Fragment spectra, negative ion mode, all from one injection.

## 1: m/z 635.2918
60.9931	155	CHO3-
87.0090	20
88.0042	30
88.9881	999	C2HO4-
89.0245	225	C3H5O3-
Identity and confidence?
Precursor ion composition C29H47O15-; no structure assigned. Energy setting: 27.5.

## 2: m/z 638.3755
59.0138	48	C2H3O2-
61.9883	25
71.0138	55	C3H3O2-
73.0293	16	C3H5O2-
83.0138	13	C4H3O2-
83.0505	18	C5H7O-
85.0295	24	C4H5O2-
85.0658	14	C5H9O-
89.0244	13	C3H5O3-
96.9600	23
101.0245	53	C4H5O3-
111.0450	11	C6H7O2-
111.0812	12	C7H11O-
112.0767	11	C6H10NO-
113.0242	22	C5H5O3-
115.0036	11	C4H3O4-
129.0558	33	C6H9O3-
142.0876	16	C7H12NO2-
172.0977	21	C8H14NO3-
190.1083	85	C8H16NO4-
200.0924	12
218.1025	29
257.2120	14	C15H29O3-
303.2175	13
465.2699	61
476.3232	25	C24H46NO8-
620.3682	31	C30H54NO12-
638.3752	999	precursor
What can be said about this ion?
The ion is C30H56NO13-. Energy setting: 27.5.

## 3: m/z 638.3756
59.0138	90	C2H3O2-
61.9882	42
71.0138	78	C3H3O2-
73.0296	26	C3H5O2-
83.0503	22	C5H7O-
85.0294	38	C4H5O2-
89.0244	27	C3H5O3-
96.9601	48
101.0245	56	C4H5O3-
111.0814	16	C7H11O-
113.0247	32	C5H5O3-
129.0558	33	C6H9O3-
133.0141	16	C4H5O5-
172.0967	21
190.1085	90	C8H16NO4-
201.1123	33
218.1034	38	C9H16NO5-
222.1216	17
239.1291	18	C13H19O4-
257.2117	17
303.2173	17
390.2589	19
465.2706	60	C22H41O10-
476.3232	29	C24H46NO8-
579.3008	23
594.3200	19
620.3665	26	C30H54NO12-
638.3755	999	precursor
Identity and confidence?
The ion is C30H56NO13-. Energy setting: 27.5.

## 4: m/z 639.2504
59.0138	113	C2H3O2-
69.0345	27	C4H5O-
71.0502	15
73.0295	17
83.0140	15
85.0297	17
87.0085	20
89.0244	79	C3H5O3-
96.9602	14
99.0088	15
101.0245	52	C4H5O3-
113.0244	29	C5H5O3-
119.0352	21
123.0816	13
153.1283	16
161.0974	18
179.1078	36	C11H15O2-
197.1183	592	C11H17O3-
198.1216	25
201.1134	38	C10H17O4-
209.1183	37	C12H17O3-
223.0976	16
227.1289	14
241.1082	89	C12H17O5-
245.1404	19
319.1398	26	C14H23O8-
393.1754	15
639.2501	999	precursor
Identity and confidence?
Ion C27H43O17-, likely [M-H]- of C27H44O17; structure open. Energy setting: 27.5.

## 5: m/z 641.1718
81.0346	145	C5H5O-
83.0138	142	C4H3O2-
95.0503	87	C6H7O-
97.0295	105	C5H5O2-
99.0452	70	C5H7O2-
121.0297	71	C7H5O2-
123.0453	303	C7H7O2-
125.0245	403	C6H5O3-
137.0245	117	C7H5O3-
151.0402	59	C8H7O3-
167.0349	556	C8H7O4-
179.0351	147	C9H7O4-
197.0455	167	C9H9O5-
209.0454	999	C10H9O5-
221.0457	61	C11H9O5-
239.0559	801	C11H11O6-
269.0663	320
311.0768	71
329.0874	187
341.0877	55	C15H17O9-
359.1003	60	C15H19O10-
401.0873	466
431.0978	385
449.1287	104
461.1086	127
503.1176	75
521.1300	240	C24H25O13-
641.1722	161	precursor
Best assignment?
Ion C28H33O17-, likely [M-H]- of C28H34O17; structure open. Energy setting: 27.5.

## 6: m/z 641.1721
59.0137	169	C2H3O2-
71.0138	158	C3H3O2-
81.0345	129	C5H5O-
83.0138	144	C4H3O2-
89.0245	104	C3H5O3-
97.0295	109	C5H5O2-
101.0246	96	C4H5O3-
123.0453	320	C7H7O2-
125.0245	384	C6H5O3-
137.0241	119	C7H5O3-
167.0349	522	C8H7O4-
171.1025	161	C9H15O3-
179.0352	129	C9H7O4-
197.0454	133	C9H9O5-
201.1130	173	C10H17O4-
209.0454	999	C10H9O5-
225.1129	314	C12H17O4-
239.0559	773	C11H11O6-
269.0664	371
329.0878	200	C14H17O9-
397.1340	185
401.0873	482
415.1457	135
431.0976	400
449.1304	108	C18H25O13-
461.1086	129
521.1290	211
641.1721	160	precursor
What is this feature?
Ion C28H33O17-, likely [M-H]- of C28H34O17; structure open. Energy setting: 27.5.

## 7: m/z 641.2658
59.0138	106	C2H3O2-
71.0138	74	C3H3O2-
71.0501	16
73.0292	12
85.0295	18
87.0087	17
89.0244	54	C3H5O3-
97.0293	39	C5H5O2-
99.0088	97	C4H3O3-
101.0244	65	C4H5O3-
109.0658	11
113.0245	29	C5H5O3-
119.0350	16
125.0244	18
125.0975	33	C8H13O-
127.1127	10
163.1128	49	C11H15O-
181.1234	148	C11H17O2-
199.1338	159	C11H19O3-
207.1024	253	C12H15O3-
221.0665	13
225.1131	480	C12H17O4-
226.1163	29
243.1236	177	C12H19O5-
397.1360	21	C15H25O12-
623.2562	142	C27H43O16-
624.2595	11
641.2656	999	precursor
Which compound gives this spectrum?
Ion C27H45O17-, likely [M-H]- of C27H46O17; structure open. Energy setting: 27.5.

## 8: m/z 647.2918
55.0187	32
57.0344	32
59.0138	933	C2H3O2-
71.0138	545	C3H3O2-
73.0294	130	C3H5O2-
83.0139	51	C4H3O2-
85.0295	224	C4H5O2-
87.0088	35
89.0245	236	C3H5O3-
95.0139	59	C5H3O2-
96.9600	25
99.0088	64	C4H3O3-
101.0244	292	C4H5O3-
113.0245	302	C5H5O3-
119.0351	81	C4H7O4-
125.0247	26
143.0351	46	C6H7O4-
161.0456	76	C6H9O5-
179.0562	25
381.2287	32
399.2397	67	C21H35O7-
543.2809	999	C27H43O11-
544.2840	122
561.2914	810
562.2941	89
603.3022	137	C29H47O13-
604.3054	26
647.2977	33	precursor
What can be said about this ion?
Ion C30H47O15-, likely [M-H]- of C30H48O15; structure open. Energy setting: 27.5.

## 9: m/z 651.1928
96.9600	28
119.0502	979	C8H7O-
120.0536	33
163.0400	999	C9H7O3-
164.0435	38
241.0019	29
325.0928	137	C15H17O8-
405.0498	41
Annotation?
The ion is C30H35O16-. Energy setting: 27.5.
Chance of each structure for C15H18O8 [2M-H]-: O=C(O)C=Cc1ccccc1OC1OC(CO)C(O)C(O)C1O (0.30) | O=C(O)C=Cc1ccc(OC2OC(CO)C(O)C(O)C2O)cc1 (0.12) | not listed (0.58)

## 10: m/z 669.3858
59.0138	18	C2H3O2-
61.9882	11
71.0138	14
96.9602	36
137.0242	16
149.0608	50	C9H9O2-
150.0687	400	C9H10O2-•
151.0728	15
163.0400	10
163.0766	85	C10H11O2-
164.0844	56	C10H12O2-•
176.0842	15
178.1002	29
179.1078	128	C11H15O2-
225.0585	21
327.2178	53	C18H31O5-
428.2913	11
446.3033	77
447.3058	11
460.3191	12
461.3267	106
462.3292	18
488.3139	27
489.3227	27	C29H45O6-
506.3260	32
507.3324	284
508.3363	45
669.3859	999	precursor
Which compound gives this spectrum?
Ion C35H57O12-, likely [M-H]- of C35H58O12; structure open. Energy setting: 27.5.

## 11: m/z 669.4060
55.0188	25	C3H3O-
57.0345	22	C3H5O-
59.0138	310	C2H3O2-
71.0138	325	C3H3O2-
72.9930	20	C2HO3-
73.0295	72	C3H5O2-
83.0139	48	C4H3O2-
85.0294	120	C4H5O2-
87.0088	26	C3H3O3-
89.0244	137	C3H5O3-
95.0139	26	C5H3O2-
96.9600	18
97.0294	19	C5H5O2-
99.0090	27	C4H3O3-
101.0244	207	C4H5O3-
111.0087	19	C5H3O3-
113.0245	119	C5H5O3-
119.0350	41	C4H7O4-
125.0246	16	C6H5O3-
161.0455	31	C6H9O5-
183.1387	18	C11H19O2-
211.1338	212	C12H19O3-
345.2995	15
397.1351	126	C15H25O12-
415.1461	57	C15H27O13-
507.3552	62	C26H51O9-
609.2774	33
669.4064	999	precursor
Identity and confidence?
Ion C32H61O14-, likely [M-H]- of C32H62O14; structure open. Energy setting: 27.5.

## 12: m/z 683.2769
59.0138	143	C2H3O2-
70.0204	23
71.0138	119	C3H3O2-
85.0294	20
87.0087	30
89.0244	76	C3H5O3-
96.9600	76
97.0294	74	C5H5O2-
99.0088	95	C4H3O3-
101.0243	68	C4H5O3-
113.0246	36
119.0350	22
125.0242	37
125.0972	20
163.1127	84
181.1233	150
207.1025	399
208.1058	24
225.1131	707
226.1159	46
243.1235	206
397.1346	91
415.1461	38
623.2554	999	C30H33F2N8O5-
624.2591	146
Which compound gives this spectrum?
Precursor ion composition C32H37F2N8O7-; no structure assigned. Energy setting: 27.5.

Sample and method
Species named by the depositors: Boehmeria nivea
Mass spectrometer: Q Exactive
Project: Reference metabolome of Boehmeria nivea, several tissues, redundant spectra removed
